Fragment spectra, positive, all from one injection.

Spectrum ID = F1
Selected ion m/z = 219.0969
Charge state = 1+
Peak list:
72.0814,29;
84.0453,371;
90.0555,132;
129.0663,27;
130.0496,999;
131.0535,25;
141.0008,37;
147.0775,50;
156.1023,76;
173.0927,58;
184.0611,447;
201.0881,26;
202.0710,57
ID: Ion formula C8H15N2O5+; adduct and structure open. Estimated probability 1.00. Retention time: 101 s. CE 30.
Peaks:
- 84.0453 C4H6NO+
- 90.0555 C3H8NO2+
- 130.0496 C5H8NO3+ (C3H7NO2 lost)
- 147.0775 C5H11N2O3+ (C3H4O2 lost)
- 173.0927 C7H13N2O3+ (CH2O2 lost)
- 184.0611 C8H10NO4+ (H2O + NH3 lost)
- 202.0710 C8H12NO5+ (NH3 lost)

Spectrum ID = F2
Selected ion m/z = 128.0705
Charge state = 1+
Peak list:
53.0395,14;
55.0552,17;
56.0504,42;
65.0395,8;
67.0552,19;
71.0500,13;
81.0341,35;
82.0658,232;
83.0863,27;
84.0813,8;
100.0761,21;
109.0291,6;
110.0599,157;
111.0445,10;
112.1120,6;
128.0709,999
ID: Ion formula C6H10NO2+; adduct and structure open. Estimated probability 1.00. Retention time: 85 s. CE 30.
Peaks:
- 53.0395 C4H5+ (C2H5NO2 lost)
- 55.0552 C4H7+ (C2H3NO2 lost)
- 56.0504 C3H6N+ (C3H4O2 lost)
- 67.0552 C5H7+ (CH3NO2 lost)
- 71.0500 C4H7O+ (C2H3NO lost)
- 81.0341 C5H5O+ (CH5NO lost)
- 82.0658 C5H8N+ (CH2O2 lost)
- 100.0761 C5H10NO+ (CO lost)
- 110.0599 C6H8NO+ (H2O lost)
- 111.0445 C6H7O2+ (NH3 lost)
- 128.0709 C6H10NO2+ (precursor)

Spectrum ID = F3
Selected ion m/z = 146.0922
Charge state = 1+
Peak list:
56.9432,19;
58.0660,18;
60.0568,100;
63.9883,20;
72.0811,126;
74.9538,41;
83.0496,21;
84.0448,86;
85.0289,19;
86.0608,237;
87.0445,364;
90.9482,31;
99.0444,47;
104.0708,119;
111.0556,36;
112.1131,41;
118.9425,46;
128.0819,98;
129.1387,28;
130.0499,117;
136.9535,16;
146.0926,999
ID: Tentative: 4-guanidinobutanoic acid (C5H11N3O2, [M+H]+), N=C(N)NCCCC(=O)O, or a close isomer. Retention time: 93 s. CE 30.
Peaks:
- 58.0660 C3H8N+ (C2H4N2O2 lost)
- 72.0811 C4H10N+ (CH2N2O2 lost)
- 86.0608 C4H8NO+ (CH4N2O lost)
- 87.0445 C4H7O2+ (CH5N3 lost)
- 104.0708 C4H10NO2+ (CH2N2 lost)
- 111.0556 C5H7N2O+ (H2O + NH3 lost)
- 128.0819 C5H10N3O+ (H2O lost)
- 146.0926 C5H12N3O2+ (precursor)

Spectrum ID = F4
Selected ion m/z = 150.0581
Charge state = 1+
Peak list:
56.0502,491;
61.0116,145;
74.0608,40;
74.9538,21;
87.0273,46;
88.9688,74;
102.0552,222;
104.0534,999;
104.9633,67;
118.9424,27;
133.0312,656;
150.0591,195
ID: [M+H]+, C5H11NO2S, CSCCC(N)C(=O)O, Methionine [level 2]. Retention time: 103 s. CE 30.
Peaks:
- 56.0502 C3H6N+ (C2H6O2S lost)
- 61.0116 C2H5S+ (C3H7NO2 lost)
- 74.0608 C3H8NO+ (C2H4OS lost)
- 87.0273 C4H7S+ (CH5NO2 lost)
- 102.0552 C4H8NO2+ (CH4S lost)
- 104.0534 C4H10NS+ (CH2O2 lost)
- 150.0591 C5H12NO2S+ (precursor)

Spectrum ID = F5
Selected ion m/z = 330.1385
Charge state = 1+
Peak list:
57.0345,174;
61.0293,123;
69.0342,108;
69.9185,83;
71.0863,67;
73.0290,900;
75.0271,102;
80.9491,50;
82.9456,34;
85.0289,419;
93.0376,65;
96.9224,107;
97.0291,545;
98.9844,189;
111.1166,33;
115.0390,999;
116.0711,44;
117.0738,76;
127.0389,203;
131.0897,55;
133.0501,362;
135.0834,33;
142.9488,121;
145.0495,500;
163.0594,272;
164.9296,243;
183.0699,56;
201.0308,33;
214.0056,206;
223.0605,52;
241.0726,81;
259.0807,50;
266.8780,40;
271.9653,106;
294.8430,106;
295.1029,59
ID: Ion C11H24NO10+, likely [M+NH4]+ of C11H20O10; structure open. Estimated probability 0.99. Retention time: 82 s. CE 30.
Ranked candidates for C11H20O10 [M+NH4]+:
- Vicianose, OC1COC(OCC2OC(O)C(O)C(O)C2O)C(O)C1O, p=34%
- Glcp-(1<->1)-Xylp, OCC1OC(OC2OCC(O)C(O)C2O)C(O)C(O)C1O, p=4%
- not listed, p=62%
Peaks:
- 57.0345 C3H5O+
- 61.0293 C2H5O2+
- 69.0342 C4H5O+
- 71.0863 C5H11+
- 73.0290 C3H5O2+
- 85.0289 C4H5O2+
- 97.0291 C5H5O2+
- 115.0390 C5H7O3+
- 127.0389 C6H7O3+
- 133.0501 C5H9O4+
- 145.0495 C6H9O4+
- 295.1029 C11H19O9+ (H2O + NH3 lost)

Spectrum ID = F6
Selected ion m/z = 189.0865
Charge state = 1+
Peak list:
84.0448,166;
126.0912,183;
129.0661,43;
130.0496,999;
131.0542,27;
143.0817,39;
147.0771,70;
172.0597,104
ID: Ion formula C7H13N2O4+; adduct and structure open. Likely class: Carboxylic acids and derivatives. Estimated probability 1.00. Retention time: 95 s. CE 30.
Peaks:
- 84.0448 C4H6NO+
- 129.0661 C5H9N2O2+ (C2H4O2 lost)
- 130.0496 C5H8NO3+ (C2H5NO lost)
- 147.0771 C5H11N2O3+ (C2H2O lost)

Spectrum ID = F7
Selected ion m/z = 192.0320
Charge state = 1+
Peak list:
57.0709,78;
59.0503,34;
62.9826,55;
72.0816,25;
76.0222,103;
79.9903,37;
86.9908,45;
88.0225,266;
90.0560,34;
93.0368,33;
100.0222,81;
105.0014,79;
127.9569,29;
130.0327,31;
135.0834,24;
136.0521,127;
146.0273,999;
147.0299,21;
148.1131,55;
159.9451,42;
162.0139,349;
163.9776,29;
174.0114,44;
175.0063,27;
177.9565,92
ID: Ion C6H10NO4S+, likely [M+H]+ of C6H9NO4S; structure open. Estimated probability 0.96. Retention time: 88 s. CE 30.
Peaks:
- 57.0709 C4H9+
- 76.0222 C2H6NS+
- 86.9908 C3H3OS+
- 88.0225 C3H6NS+
- 100.0222 C4H6NS+ (C2H4O4 lost)
- 105.0014 C3H5O2S+ (C3H5NO2 lost)
- 146.0273 C5H8NO2S+ (CH2O2 lost)

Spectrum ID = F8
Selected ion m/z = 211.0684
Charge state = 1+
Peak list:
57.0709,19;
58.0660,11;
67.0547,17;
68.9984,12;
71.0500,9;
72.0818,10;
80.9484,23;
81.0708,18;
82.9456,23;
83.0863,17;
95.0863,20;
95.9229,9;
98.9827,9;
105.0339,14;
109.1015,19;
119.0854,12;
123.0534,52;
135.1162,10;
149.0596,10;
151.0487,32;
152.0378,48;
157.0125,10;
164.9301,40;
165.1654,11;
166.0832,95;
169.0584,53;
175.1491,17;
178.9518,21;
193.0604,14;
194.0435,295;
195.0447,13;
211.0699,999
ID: C7H12N2O4, seen as [M+Na]+; assigned to Aceglutamide, CC(=O)NC(CCC(N)=O)C(=O)O. Likely class: Carboxylic acids and derivatives. Estimated probability 0.91. Retention time: 94 s. CE 30.
Ranked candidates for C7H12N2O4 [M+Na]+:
- Aceglutamide, CC(=O)NC(CCC(N)=O)C(=O)O, p=91%
- not listed, p=9%
Peaks:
- 57.0709 C4H9+
- 67.0547 C5H7+
- 81.0708 C6H9+
- 83.0863 C6H11+
- 95.0863 C7H11+
- 105.0339 C7H5O+
- 123.0534 C4H8N2NaO+ (C3H4O3 lost)
- 151.0487 C5H8N2NaO2+ (C2H4O2 lost)
- 169.0584 C5H10N2NaO3+ (C2H2O lost)
- 194.0435 C7H9NNaO4+ (NH3 lost)
- 211.0699 C7H12N2NaO4+ (precursor)

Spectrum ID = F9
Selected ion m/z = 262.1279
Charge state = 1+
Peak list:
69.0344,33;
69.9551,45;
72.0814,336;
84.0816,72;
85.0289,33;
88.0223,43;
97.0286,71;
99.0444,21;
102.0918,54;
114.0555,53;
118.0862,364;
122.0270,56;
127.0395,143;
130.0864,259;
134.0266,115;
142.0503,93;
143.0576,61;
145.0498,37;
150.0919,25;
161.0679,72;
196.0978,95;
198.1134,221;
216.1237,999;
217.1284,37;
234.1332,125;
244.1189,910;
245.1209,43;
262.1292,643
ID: Ion formula C11H20NO6+; adduct and structure open. Estimated probability 1.00. Retention time: 101 s. CE 30.
Peaks:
- 72.0814 C4H10N+
- 84.0816 C5H10N+
- 97.0286 C5H5O2+
- 102.0918 C5H12NO+
- 114.0555 C5H8NO2+
- 118.0862 C5H12NO2+
- 127.0395 C6H7O3+
- 130.0864 C6H12NO2+
- 142.0503 C6H8NO3+
- 196.0978 C10H14NO3+ (CH6O3 lost)
- 198.1134 C10H16NO3+ (CH2O2 + H2O lost)
- 216.1237 C10H18NO4+ (CH2O2 lost)
- 244.1189 C11H18NO5+ (H2O lost)
- 262.1292 C11H20NO6+ (precursor)

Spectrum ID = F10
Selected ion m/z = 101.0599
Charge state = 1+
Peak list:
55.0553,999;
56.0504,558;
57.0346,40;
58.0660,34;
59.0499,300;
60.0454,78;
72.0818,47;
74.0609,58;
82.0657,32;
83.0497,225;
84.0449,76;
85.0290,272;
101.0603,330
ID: Ion C5H9O2+, likely [M+H]+ of C5H8O2; structure open. Estimated probability 0.96. Retention time: 86 s. CE 30.
Ranked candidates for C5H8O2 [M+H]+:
- 5-valerolactone, O=C1CCCCO1, p=48%
- 4-pentenoic acid, C=CCCC(=O)O, p=5%
- Gamma-Valerolactone, CC1CCC(=O)O1, p=5%
- Glutaraldehyde, O=CCCCC=O, p=3%
- not listed, p=39%
Peaks:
- 55.0553 C4H7+ (CH2O2 lost)
- 59.0499 C3H7O+ (C2H2O lost)
- 83.0497 C5H7O+ (H2O lost)
- 85.0290 C4H5O2+ (CH4 lost)
- 101.0603 C5H9O2+ (precursor)

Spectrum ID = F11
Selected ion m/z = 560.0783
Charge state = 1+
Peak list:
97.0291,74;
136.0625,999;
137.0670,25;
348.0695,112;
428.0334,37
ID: [M+H]+ of C15H23N5O14P2: Adenosine 5'-diphosphoribose, Nc1ncnc2c1ncn2C1OC(COP(=O)(O)OP(=O)(O)OCC(O)C(O)C(O)C=O)C(O)C1O, or an isomer much like it. Likely class: Purine nucleotides. Estimated probability 1.00. Retention time: 85 s. CE 30.
Ranked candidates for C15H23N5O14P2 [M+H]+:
- Adenosine 5'-diphosphoribose, Nc1ncnc2c1ncn2C1OC(COP(=O)(O)OP(=O)(O)OCC2OC(O)C(O)C2O)C(O)C1O, p=13%
- not listed, p=87%
Peaks:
- 97.0291 C5H5O2+
- 136.0625 C5H6N5+

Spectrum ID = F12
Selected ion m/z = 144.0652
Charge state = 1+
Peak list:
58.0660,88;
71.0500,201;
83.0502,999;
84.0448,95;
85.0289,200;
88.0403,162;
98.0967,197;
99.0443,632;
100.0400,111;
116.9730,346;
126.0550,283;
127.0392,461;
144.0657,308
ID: Ion formula C6H10NO3+; adduct and structure open. Estimated probability 1.00. Retention time: 95 s. CE 30.
Peaks:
- 58.0660 C3H8N+ (C3H2O3 lost)
- 71.0500 C4H7O+ (C2H3NO2 lost)
- 83.0502 C5H7O+ (CH3NO2 lost)
- 84.0448 C4H6NO+ (C2H4O2 lost)
- 85.0289 C4H5O2+ (C2H5NO lost)
- 88.0403 C3H6NO2+ (C3H4O lost)
- 99.0443 C5H7O2+ (CH3NO lost)
- 100.0400 C4H6NO2+ (C2H4O lost)
- 126.0550 C6H8NO2+ (H2O lost)
- 127.0392 C6H7O3+ (NH3 lost)
- 144.0657 C6H10NO3+ (precursor)

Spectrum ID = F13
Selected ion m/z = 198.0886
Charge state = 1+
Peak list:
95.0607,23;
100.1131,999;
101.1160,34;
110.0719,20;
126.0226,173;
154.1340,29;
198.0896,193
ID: Ion formula C8H17KNO2+; adduct and structure open. Another ion of the same compound would help confirm this. Estimated probability 0.98. Retention time: 84 s. CE 30.
Peaks:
- 100.1131 C6H14N+ (C2H3KO2 lost)
- 198.0896 C8H17KNO2+ (precursor)

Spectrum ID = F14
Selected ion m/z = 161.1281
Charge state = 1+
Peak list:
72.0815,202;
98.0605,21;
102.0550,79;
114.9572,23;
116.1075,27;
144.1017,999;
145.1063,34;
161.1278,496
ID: Ion formula C7H17N2O2+; adduct and structure open. Estimated probability 1.00. Retention time: 86 s. CE 30.
Peaks:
- 72.0815 C4H10N+ (C3H7NO2 lost)
- 102.0550 C4H8NO2+ (C3H9N lost)
- 144.1017 C7H14NO2+ (NH3 lost)
- 161.1278 C7H17N2O2+ (precursor)

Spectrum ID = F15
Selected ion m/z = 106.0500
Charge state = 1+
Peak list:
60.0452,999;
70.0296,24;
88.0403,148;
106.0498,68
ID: C3H7NO3, seen as [M+H]+; assigned to SERINE, NC(CO)C(=O)O. Estimated probability 0.92. Retention time: 89 s. CE 30.
Ranked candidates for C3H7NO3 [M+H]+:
- SERINE, NC(CO)C(=O)O, p=92%
- not listed, p=8%
Peaks:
- 60.0452 C2H6NO+ (CH2O2 lost)
- 88.0403 C3H6NO2+ (H2O lost)
- 106.0498 C3H8NO3+ (precursor)

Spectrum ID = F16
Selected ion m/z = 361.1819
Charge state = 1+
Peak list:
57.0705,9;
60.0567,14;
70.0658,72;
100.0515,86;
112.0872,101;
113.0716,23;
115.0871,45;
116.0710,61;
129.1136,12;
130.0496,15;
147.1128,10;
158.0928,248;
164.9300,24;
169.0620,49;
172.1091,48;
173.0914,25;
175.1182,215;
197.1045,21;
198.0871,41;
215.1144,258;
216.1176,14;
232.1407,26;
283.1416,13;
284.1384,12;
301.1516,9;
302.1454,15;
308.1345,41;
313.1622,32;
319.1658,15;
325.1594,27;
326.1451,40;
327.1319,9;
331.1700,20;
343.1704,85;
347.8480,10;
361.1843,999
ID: Ion C13H25N6O6+, likely [M+H]+ of C13H24N6O6; structure open. Estimated probability 0.92. Retention time: 92 s. CE 30.
Peaks:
- 70.0658 C4H8N+
- 100.0515 C3H6N3O+
- 112.0872 C5H10N3+
- 113.0716 C5H9N2O+
- 115.0871 C5H11N2O+
- 116.0710 C5H10NO2+
- 129.1136 C5H13N4+
- 130.0496 C5H8NO3+
- 147.1128 C6H15N2O2+
- 158.0928 C6H12N3O2+
- 169.0620 C7H9N2O3+
- 172.1091 C7H14N3O2+
- 197.1045 C8H13N4O2+
- 198.0871 C6H10N6O2+•
- 215.1144 C8H15N4O3+
- 232.1407 C8H18N5O3+
- 283.1416 C12H19N4O4+ (CH6N2O2 lost)
- 313.1622 C12H21N6O4+ (CH4O2 lost)
- 361.1843 C13H25N6O6+ (precursor)

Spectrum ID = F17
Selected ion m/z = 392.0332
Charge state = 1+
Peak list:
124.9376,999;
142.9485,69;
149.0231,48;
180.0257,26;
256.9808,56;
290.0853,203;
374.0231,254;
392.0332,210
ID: Unassigned. Retention time: 91 s. CE 30.

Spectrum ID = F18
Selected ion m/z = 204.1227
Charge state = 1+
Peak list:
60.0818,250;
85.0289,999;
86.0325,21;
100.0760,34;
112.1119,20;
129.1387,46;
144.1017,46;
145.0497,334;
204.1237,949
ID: [M]+, C9H18NO4, CC(=O)OC(CC(=O)O)C[N+](C)(C)C, Acetylcarnitine [level 2] A positional isomer or stereoisomer could give the same spectrum. Retention time: 93 s. CE 30.
Peaks:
- 60.0818 C3H10N+ protonated trimethylamine
- 85.0289 C4H5O2+ acylcarnitine marker
- 144.1017 C7H14NO2+ (C2H4O2 lost)
- 145.0497 C6H9O4+ from *CC(CC(=O)O)OC(C)=O
- 204.1237 C9H18NO4+ (precursor)

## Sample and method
Source: Homo sapiens
Instrument: Agilent 6545 QTOF
Extract: 80% methanol
Genotype: control (empty vector)
Material: breast cancer cells
Strain: MDA-MB-231
This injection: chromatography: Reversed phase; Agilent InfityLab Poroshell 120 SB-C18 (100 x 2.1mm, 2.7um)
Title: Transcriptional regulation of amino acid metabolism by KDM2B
